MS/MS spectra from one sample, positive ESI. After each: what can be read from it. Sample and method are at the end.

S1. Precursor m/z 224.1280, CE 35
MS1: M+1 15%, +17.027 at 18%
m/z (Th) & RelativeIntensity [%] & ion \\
54.9980 & 1 &  \\
58.0659 & 6 & C3H8N+ \\
60.0815 & 4 & C3H10N+ \\
64.0646 & 2 &  \\
64.0739 & 1 &  \\
64.0835 & 2 &  \\
79.0549 & 9 & C6H7+ \\
84.0813 & 4 & C5H10N+ \\
91.0547 & 3 & C7H7+ \\
93.0704 & 28 & C7H9+ \\
95.0495 & 1 &  \\
119.0494 & 3 & C8H7O+ \\
121.0651 & 19 & C8H9O+ \\
135.0915 & 3 &  \\
144.0807 & 5 & C10H10N+ \\
149.0232 & 3 &  \\
150.0268 & 1 &  \\
165.0547 & 46 & C9H9O3+ \\
165.1023 & 5 &  \\
166.0582 & 2 &  \\
179.1179 & 2 &  \\
224.1281 & 100 & C12H18NO3+ precursor \\
Annotation: Composition C12H18NO3+; not identified further. Elutes at 901 s.
Structure candidates for C12H18NO3 [M]+, most likely first: tyrosine betaine, C[N+](C)(C)C(Cc1ccc(O)cc1)C(=O)O: 0.10 | C[N+](C)(C)CC(OC(=O)O)c1ccccc1 (in silico): 0.05 | none of these: 0.85

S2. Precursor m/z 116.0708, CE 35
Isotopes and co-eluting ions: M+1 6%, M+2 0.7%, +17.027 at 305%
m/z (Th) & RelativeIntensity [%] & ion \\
70.0658 & 100 & C4H8N+ \\
71.0692 & 3 &  \\
116.0709 & 31 & C5H10NO2+ precursor \\
Annotation: Composition C5H10NO2+; not identified further. Likely class: Carboxylic acids and derivatives. Possibly formed in the source. Elutes at 902 s.

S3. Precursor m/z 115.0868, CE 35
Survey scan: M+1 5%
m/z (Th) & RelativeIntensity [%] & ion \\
68.0502 & 4 & C4H6N+ \\
70.0658 & 100 & C4H8N+ \\
97.0764 & 2 &  \\
115.0869 & 11 & C5H11N2O+ precursor \\
Annotation: C5H11N2O+; most likely C5H10N2O as [M+H]+. No structure assigned. Elutes at 903 s.
Structure candidates, most likely first: 3-aminopiperidin-2-one, NC1CCCNC1=O as [M+H]+: 0.23 | Ornithine, NCCCC(N)C(=O)O as [M+H-H2O]+: 0.18 | prolinamide, NC(=O)C1CCCN1 as [M+H]+: 0.11 | none of these: 0.48

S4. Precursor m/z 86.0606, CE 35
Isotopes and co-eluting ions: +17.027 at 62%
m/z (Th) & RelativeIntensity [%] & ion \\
68.0503 & 25 & C4H6N+ \\
69.0342 & 11 & C4H5O+ \\
70.0659 & 3 &  \\
86.0606 & 100 & C4H8NO+ precursor \\
Annotation: Composition C4H8NO+; not identified further. Elutes at 904 s.
Structure candidates, most likely first: gamma-Aminobutyric acid, NCCCC(=O)O as [M+H-H2O]+: 0.14 | 2-Pyrrolidinone, OC1=NCCC1 as [M+H]+: 0.04 | none of these: 0.82

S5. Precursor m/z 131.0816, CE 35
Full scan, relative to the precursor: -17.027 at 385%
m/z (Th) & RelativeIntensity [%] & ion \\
56.0503 & 5 & C3H6N+ \\
57.0387 & 3 &  \\
60.0452 & 24 & C2H6NO+ \\
65.0019 & 4 & C4HO+ \\
65.0131 & 3 & C3HN2+ \\
65.0722 & 3 &  \\
65.0744 & 3 &  \\
70.0656 & 5 & C4H8N+ \\
78.9347 & 3 &  \\
79.8976 & 3 &  \\
83.0611 & 6 & C4H7N2+ \\
84.0450 & 9 & C4H6NO+ \\
84.0816 & 5 &  \\
86.0971 & 5 &  \\
88.0763 & 4 & C4H10NO+ \\
88.1127 & 21 &  \\
101.0714 & 5 & C4H9N2O+ \\
131.0816 & 100 & C5H11N2O2+ precursor \\
Annotation: Composition C5H11N2O2+; not identified further. Elutes at 904 s.

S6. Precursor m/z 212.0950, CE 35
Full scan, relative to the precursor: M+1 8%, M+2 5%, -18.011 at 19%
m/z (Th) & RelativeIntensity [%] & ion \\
53.0240 & 1 &  \\
72.0814 & 3 & C4H10N+ \\
90.0918 & 7 & C4H12NO+ \\
123.0112 & 8 & C3H7O3S+ \\
158.0783 & 1 &  \\
168.0688 & 4 & C5H14NO3S+ \\
195.1125 & 1 &  \\
212.0950 & 100 & C7H18NO4S+ precursor \\
Annotation: Composition C7H18NO4S+; not identified further. Likely class: Organic sulfonic acids and derivatives. Elutes at 905 s.

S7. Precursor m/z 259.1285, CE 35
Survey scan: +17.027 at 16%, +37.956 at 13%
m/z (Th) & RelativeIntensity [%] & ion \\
65.0400 & 2 &  \\
65.0533 & 2 &  \\
69.0341 & 3 & C4H5O+ \\
72.0814 & 3 & C4H10N+ \\
76.9734 & 3 &  \\
79.9669 & 2 &  \\
84.0812 & 6 & C5H10N+ \\
84.1069 & 2 &  \\
124.0633 & 4 &  \\
129.0184 & 3 & C5H5O4+ \\
129.1025 & 3 & C6H13N2O+ \\
141.1019 & 4 & C7H13N2O+ \\
168.0895 & 9 & C8H12N2O2+• \\
169.0972 & 56 & C8H13N2O2+ \\
170.1007 & 3 &  \\
199.1341 & 3 &  \\
223.1075 & 3 & C11H15N2O3+ \\
252.1050 & 2 &  \\
259.1288 & 100 & C11H19N2O5+ precursor \\
Annotation: Composition C11H19N2O5+; not identified further. Elutes at 905 s.

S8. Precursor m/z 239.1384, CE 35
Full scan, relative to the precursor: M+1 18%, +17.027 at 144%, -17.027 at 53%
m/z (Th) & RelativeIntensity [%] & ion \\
56.0341 & 3 &  \\
56.0502 & 8 & C3H6N+ \\
57.9652 & 3 &  \\
57.9688 & 2 &  \\
64.9513 & 3 &  \\
64.9866 & 2 &  \\
65.0297 & 3 &  \\
70.0657 & 2 &  \\
81.1162 & 2 &  \\
148.1119 & 6 & C10H14N+ \\
164.1069 & 4 & C10H14NO+ \\
165.1387 & 16 & C10H17N2+ \\
166.1225 & 7 & C10H16NO+ \\
176.1070 & 13 & C11H14NO+ \\
184.1331 & 4 &  \\
193.1337 & 100 & C11H17N2O+ \\
194.0843 & 7 &  \\
194.1172 & 3 &  \\
194.1371 & 5 &  \\
212.1282 & 14 & C11H18NO3+ \\
221.1288 & 16 & C12H17N2O2+ \\
239.1390 & 55 & C12H19N2O3+ precursor \\
Annotation: Composition C12H19N2O3+; not identified further. Likely class: Carboxylic acids and derivatives. Elutes at 906 s.
Structure candidates for C12H18N2O3 [M+H]+, most likely first: O=C(O)C1C2CNCC(C2)C2CCCC(=O)N21: 0.04 | 2-amino-6-(2-formyl-5-methylpyrrol-1-yl)hexanoic acid, Cc1ccc(C=O)n1CCCCC(N)C(=O)O (in silico): 0.04 | O=C(O)C1CC2(CN1)CC1(CCCC1)NC2=O: 0.03 | none of these: 0.89

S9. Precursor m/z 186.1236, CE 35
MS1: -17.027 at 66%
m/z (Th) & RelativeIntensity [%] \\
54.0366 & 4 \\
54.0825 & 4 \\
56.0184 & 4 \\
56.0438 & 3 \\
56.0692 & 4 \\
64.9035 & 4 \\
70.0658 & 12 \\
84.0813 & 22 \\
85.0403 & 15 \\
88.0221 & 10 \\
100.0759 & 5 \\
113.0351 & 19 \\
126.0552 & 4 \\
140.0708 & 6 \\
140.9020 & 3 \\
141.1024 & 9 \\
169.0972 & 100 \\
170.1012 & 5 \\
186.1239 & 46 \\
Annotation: Unassigned. Elutes at 906 s.

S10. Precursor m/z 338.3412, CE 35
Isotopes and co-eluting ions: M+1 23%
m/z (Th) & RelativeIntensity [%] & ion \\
55.0550 & 27 & C4H7+ \\
57.0707 & 47 & C4H9+ \\
69.0706 & 81 & C5H9+ \\
71.0862 & 37 & C5H11+ \\
81.0705 & 48 & C6H9+ \\
83.0861 & 88 & C6H11+ \\
95.0860 & 56 & C7H11+ \\
97.1016 & 88 & C7H13+ \\
100.0761 & 33 & C5H10NO+ \\
107.0859 & 25 & C8H11+ \\
109.1015 & 41 & C8H13+ \\
111.0808 & 28 & C7H11O+ \\
111.1171 & 43 & C8H15+ \\
114.0916 & 30 & C6H12NO+ \\
121.1014 & 38 & C9H13+ \\
125.0963 & 26 & C8H13O+ \\
135.1169 & 54 & C10H15+ \\
149.1326 & 39 & C11H17+ \\
163.1482 & 25 & C12H19+ \\
303.3045 & 47 & C22H39+ \\
321.3149 & 51 &  \\
338.3416 & 100 & C22H44NO+ precursor \\
Annotation: Composition C22H44NO+; not identified further. Likely class: Fatty Acyls. Elutes at 908 s.

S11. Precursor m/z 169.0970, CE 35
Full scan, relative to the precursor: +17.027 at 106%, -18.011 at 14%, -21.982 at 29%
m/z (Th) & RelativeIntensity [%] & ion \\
64.9346 & 4 &  \\
64.9833 & 6 &  \\
109.0763 & 43 & C6H9N2+ \\
113.0349 & 6 & C4H5N2O2+ \\
123.8822 & 4 &  \\
138.0786 & 6 & C7H10N2O+• \\
139.0867 & 7 & C7H11N2O+ \\
152.0707 & 6 & C8H10NO2+ \\
169.0972 & 100 & C8H13N2O2+ precursor \\
Annotation: Composition C8H13N2O2+; not identified further. Elutes at 908 s.

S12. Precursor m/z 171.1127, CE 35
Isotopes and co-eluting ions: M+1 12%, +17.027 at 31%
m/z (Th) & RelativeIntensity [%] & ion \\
52.9472 & 1 &  \\
56.0502 & 1 &  \\
72.0451 & 11 & C3H6NO+ \\
83.0860 & 4 & C6H11+ \\
89.0715 & 17 & C3H9N2O+ \\
114.0916 & 1 &  \\
125.1075 & 56 & C7H13N2+ \\
126.0915 & 2 &  \\
126.1107 & 2 &  \\
142.0864 & 1 &  \\
153.1022 & 2 &  \\
154.0863 & 3 & C8H12NO2+ \\
171.1128 & 100 & C8H15N2O2+ precursor \\
Annotation: Composition C8H15N2O2+; not identified further. Elutes at 908 s.

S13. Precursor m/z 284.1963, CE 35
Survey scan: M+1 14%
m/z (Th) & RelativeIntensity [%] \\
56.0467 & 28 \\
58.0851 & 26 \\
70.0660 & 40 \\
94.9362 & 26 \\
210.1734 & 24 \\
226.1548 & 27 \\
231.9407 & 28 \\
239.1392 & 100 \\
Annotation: Not annotated. Elutes at 909 s.

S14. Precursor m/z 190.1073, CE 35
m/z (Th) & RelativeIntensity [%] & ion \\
57.0455 & 6 &  \\
70.0658 & 73 & C4H8N+ \\
71.0692 & 5 &  \\
72.0814 & 4 &  \\
74.0719 & 47 &  \\
84.0813 & 8 & C5H10N+ \\
98.0604 & 10 & C5H8NO+ \\
112.0873 & 4 &  \\
115.0868 & 11 &  \\
116.0708 & 100 & C5H10NO2+ \\
117.0741 & 8 &  \\
130.0866 & 7 & C6H12NO2+ \\
133.0973 & 9 &  \\
144.1131 & 36 &  \\
145.1163 & 4 &  \\
158.0925 & 19 &  \\
171.1242 & 2 &  \\
172.1082 & 16 &  \\
173.1120 & 2 &  \\
190.1074 & 12 & C8H16NO4+ precursor \\
Annotation: Composition C8H16NO4+; not identified further. Likely class: Carboxylic acids and derivatives. Elutes at 909 s.

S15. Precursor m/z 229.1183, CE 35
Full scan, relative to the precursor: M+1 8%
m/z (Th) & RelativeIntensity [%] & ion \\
84.0812 & 3 & C5H10N+ \\
95.0608 & 1 &  \\
110.0841 & 2 &  \\
111.0919 & 5 & C6H11N2+ \\
124.0633 & 4 &  \\
138.0789 & 9 & C7H10N2O+• \\
139.0866 & 62 & C7H11N2O+ \\
140.0897 & 2 &  \\
169.0975 & 3 & C8H13N2O2+ \\
193.0972 & 2 &  \\
211.1075 & 2 &  \\
229.1183 & 100 & C10H17N2O4+ precursor \\
Annotation: Composition C10H17N2O4+; not identified further. Elutes at 910 s.

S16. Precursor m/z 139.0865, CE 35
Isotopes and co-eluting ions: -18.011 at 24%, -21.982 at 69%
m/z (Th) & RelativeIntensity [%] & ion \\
59.9695 & 5 &  \\
60.0387 & 4 &  \\
60.0902 & 5 &  \\
64.8872 & 5 &  \\
64.8968 & 6 &  \\
64.9334 & 4 &  \\
64.9393 & 4 &  \\
80.0580 & 5 &  \\
95.0608 & 27 & C5H7N2+ \\
109.0764 & 44 & C6H9N2+ \\
111.0556 & 6 & C5H7N2O+ \\
121.0763 & 10 & C7H9N2+ \\
139.0867 & 100 & C7H11N2O+ precursor \\
Annotation: Composition C7H11N2O+; not identified further. Elutes at 910 s.

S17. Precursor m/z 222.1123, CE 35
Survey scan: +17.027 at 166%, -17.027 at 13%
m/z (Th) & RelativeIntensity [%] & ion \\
58.0659 & 27 & C3H8N+ \\
60.0606 & 5 &  \\
64.8849 & 6 &  \\
73.9491 & 5 &  \\
87.0444 & 5 & C4H7O2+ \\
91.0547 & 9 & C7H7+ \\
93.8606 & 5 &  \\
119.0493 & 37 & C8H7O+ \\
135.0442 & 20 & C8H7O2+ \\
149.0233 & 16 & C8H5O3+ \\
163.0387 & 26 & C9H7O3+ \\
178.1225 & 48 & C11H16NO+ \\
222.1125 & 100 & C12H16NO3+ precursor \\
Annotation: Composition C12H16NO3+; not identified further. Elutes at 910 s.
Structure candidates for C12H16NO3 [M]+, most likely first: C[N+](C)(C)CC(=O)c1ccc(C(=O)O)cc1 (in silico): 0.09 | C[N+](C)(C)C(C(=O)O)C(=O)c1ccccc1 (in silico): 0.07 | none of these: 0.84

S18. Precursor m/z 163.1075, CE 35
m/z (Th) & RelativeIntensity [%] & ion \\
55.0550 & 43 & C4H7+ \\
55.9044 & 11 &  \\
57.0706 & 100 & C4H9+ \\
59.9023 & 10 &  \\
82.0657 & 56 & C5H8N+ \\
83.0861 & 16 &  \\
84.0814 & 25 & C5H10N+ \\
85.0851 & 14 &  \\
89.0602 & 94 & C4H9O2+ \\
100.0761 & 30 & C5H10NO+ \\
101.0964 & 18 &  \\
107.0706 & 30 & C4H11O3+ \\
128.0706 & 90 & C6H10NO2+ \\
133.0284 & 26 &  \\
135.0441 & 22 &  \\
145.0973 & 18 & C6H13N2O2+ \\
146.0810 & 25 & C6H12NO3+ \\
Annotation: C6H15N2O3+; most likely C6H14N2O3 as [M+H]+. No structure assigned. Likely class: Carboxylic acids and derivatives. Elutes at 911 s.
Structure candidates for C6H14N2O3 [M+H]+, most likely first: 5-hydroxylysine, NCC(O)CCC(N)C(=O)O: 0.44 | 2,6-diamino-6-hydroxyhexanoic acid, NC(O)CCCC(N)C(=O)O: 0.13 | 4-hydroxylysine, NCCC(O)CC(N)C(=O)O: 0.05 | none of these: 0.38

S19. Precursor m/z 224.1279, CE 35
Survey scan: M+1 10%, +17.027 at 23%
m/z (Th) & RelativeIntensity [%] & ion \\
58.0659 & 8 & C3H8N+ \\
60.0400 & 1 &  \\
60.0815 & 5 & C3H10N+ \\
61.9110 & 1 &  \\
79.0549 & 7 & C6H7+ \\
84.0813 & 3 & C5H10N+ \\
91.0549 & 3 & C7H7+ \\
93.0704 & 30 & C7H9+ \\
119.0493 & 4 & C8H7O+ \\
121.0650 & 25 & C8H9O+ \\
144.0811 & 4 & C10H10N+ \\
149.0232 & 3 &  \\
165.0547 & 51 & C9H9O3+ \\
165.1022 & 6 &  \\
165.8665 & 1 &  \\
166.0582 & 3 &  \\
179.1176 & 2 &  \\
203.2613 & 6 &  \\
212.9359 & 2 &  \\
224.1281 & 100 & C12H18NO3+ precursor \\
Annotation: Composition C12H18NO3+; not identified further. Elutes at 911 s.
Structure candidates for C12H18NO3 [M]+, most likely first: tyrosine betaine, C[N+](C)(C)C(Cc1ccc(O)cc1)C(=O)O: 0.10 | C[N+](C)(C)CC(OC(=O)O)c1ccccc1 (in silico): 0.05 | none of these: 0.85

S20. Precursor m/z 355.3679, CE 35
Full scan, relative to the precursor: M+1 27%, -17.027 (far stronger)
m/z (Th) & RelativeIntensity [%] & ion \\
57.0707 & 38 & C4H9+ \\
59.9202 & 21 &  \\
69.0706 & 35 & C5H9+ \\
81.0705 & 37 & C6H9+ \\
83.0861 & 35 & C6H11+ \\
87.0042 & 19 &  \\
91.0578 & 26 &  \\
95.0860 & 32 & C7H11+ \\
97.0651 & 19 & C6H9O+ \\
97.1017 & 50 & C7H13+ \\
98.0378 & 17 &  \\
100.0764 & 18 & C5H10NO+ \\
109.1013 & 23 & C8H13+ \\
111.0807 & 23 & C7H11O+ \\
114.0915 & 17 & C6H12NO+ \\
121.1013 & 23 & C9H13+ \\
123.0146 & 23 &  \\
135.1167 & 20 & C10H15+ \\
149.1326 & 28 & C11H17+ \\
303.3048 & 32 &  \\
321.3155 & 37 &  \\
338.3417 & 100 & C22H44NO+ \\
Annotation: Composition C22H47N2O+; not identified further. Elutes at 911 s.

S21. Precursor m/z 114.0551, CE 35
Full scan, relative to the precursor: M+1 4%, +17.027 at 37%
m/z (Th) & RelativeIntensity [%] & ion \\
54.0015 & 1 &  \\
56.0203 & 1 &  \\
56.0377 & 1 &  \\
68.0501 & 39 & C4H6N+ \\
69.0706 & 3 &  \\
70.0658 & 36 & C4H8N+ \\
72.0815 & 2 &  \\
79.0548 & 7 &  \\
95.0610 & 1 &  \\
96.0642 & 33 &  \\
96.0811 & 9 &  \\
97.0765 & 2 &  \\
105.8448 & 1 &  \\
114.0552 & 100 & C5H8NO2+ precursor \\
Annotation: C5H8NO2+; most likely C5H7NO2 as [M+H]+. No structure assigned. Likely class: Carboxylic acids and derivatives. Elutes at 912 s.
Structure candidates for C5H7NO2 [M+H]+, most likely first: 3,4-Dihydro-2H-pyrrole-5-carboxylic acid, O=C(O)C1=NCCC1: 0.43 | none of these: 0.57

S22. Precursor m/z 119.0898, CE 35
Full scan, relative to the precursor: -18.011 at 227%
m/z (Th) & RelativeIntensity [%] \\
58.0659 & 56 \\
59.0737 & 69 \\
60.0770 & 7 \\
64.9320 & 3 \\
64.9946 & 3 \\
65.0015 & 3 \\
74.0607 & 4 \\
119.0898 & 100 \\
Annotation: Unknown. Elutes at 912 s.

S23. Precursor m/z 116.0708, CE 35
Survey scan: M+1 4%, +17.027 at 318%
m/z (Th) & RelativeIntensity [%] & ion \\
70.0658 & 100 & C4H8N+ \\
71.0692 & 3 &  \\
116.0708 & 29 & C5H10NO2+ precursor \\
Annotation: Composition C5H10NO2+; not identified further. Likely class: Carboxylic acids and derivatives. Elutes at 913 s.
Structure candidates for C5H9NO2 [M+H]+, most likely first: Proline, O=C(O)C1CCCN1: 0.18 | none of these: 0.82

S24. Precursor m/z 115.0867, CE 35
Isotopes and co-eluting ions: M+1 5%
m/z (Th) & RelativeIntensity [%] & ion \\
68.0502 & 4 &  \\
70.0658 & 100 & C4H8N+ \\
97.0765 & 2 &  \\
115.0869 & 12 & C5H11N2O+ precursor \\
Annotation: Composition C5H11N2O+; not identified further. Likely class: Carboxylic acids and derivatives. Elutes at 914 s.
Structure candidates, most likely first: 3-aminopiperidin-2-one, NC1CCCNC1=O as [M+H]+: 0.22 | Ornithine, NCCCC(N)C(=O)O as [M+H-H2O]+: 0.22 | prolinamide, NC(=O)C1CCCN1 as [M+H]+: 0.07 | none of these: 0.49

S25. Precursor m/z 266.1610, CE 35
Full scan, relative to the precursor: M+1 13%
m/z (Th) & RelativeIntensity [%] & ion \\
83.0610 & 4 &  \\
84.0813 & 32 & C5H10N+ \\
100.0762 & 5 & C5H10NO+ \\
110.0716 & 100 & C5H8N3+ \\
111.0750 & 2 &  \\
112.0760 & 2 &  \\
115.1091 & 2 &  \\
129.1024 & 37 & C6H13N2O+ \\
138.0662 & 4 &  \\
166.0614 & 5 & C7H8N3O2+ \\
176.1184 & 9 & C10H14N3+ \\
197.1282 & 5 & C10H17N2O2+ \\
202.1313 & 19 & C7H16N5O2+ \\
204.1135 & 2 &  \\
221.1396 & 11 &  \\
231.1242 & 8 & C12H15N4O+ \\
248.1132 & 2 &  \\
248.1506 & 14 & C12H18N5O+ \\
249.1346 & 63 & C12H17N4O2+ \\
266.1611 & 50 & C12H20N5O2+ precursor \\
Annotation: C12H20N5O2+; most likely C12H19N5O2 as [M+H]+. No structure assigned. Likely class: Carboxylic acids and derivatives. Elutes at 915 s.
Structure candidates for C12H19N5O2 [M+H]+, most likely first: NCCCCC1NC(=O)C(Cc2cnc[nH]2)NC1=O (in silico): 0.15 | none of these: 0.85

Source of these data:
Source: Bacteroides thetaiotaomicron
Acquired on: Thermo Q-Exactive HF
Method: HILIC-HRMS
Time: 24 h
Material: microbial cells
Strain: ATCC 29148
Treatment: 13C-labelled inulin tracer
This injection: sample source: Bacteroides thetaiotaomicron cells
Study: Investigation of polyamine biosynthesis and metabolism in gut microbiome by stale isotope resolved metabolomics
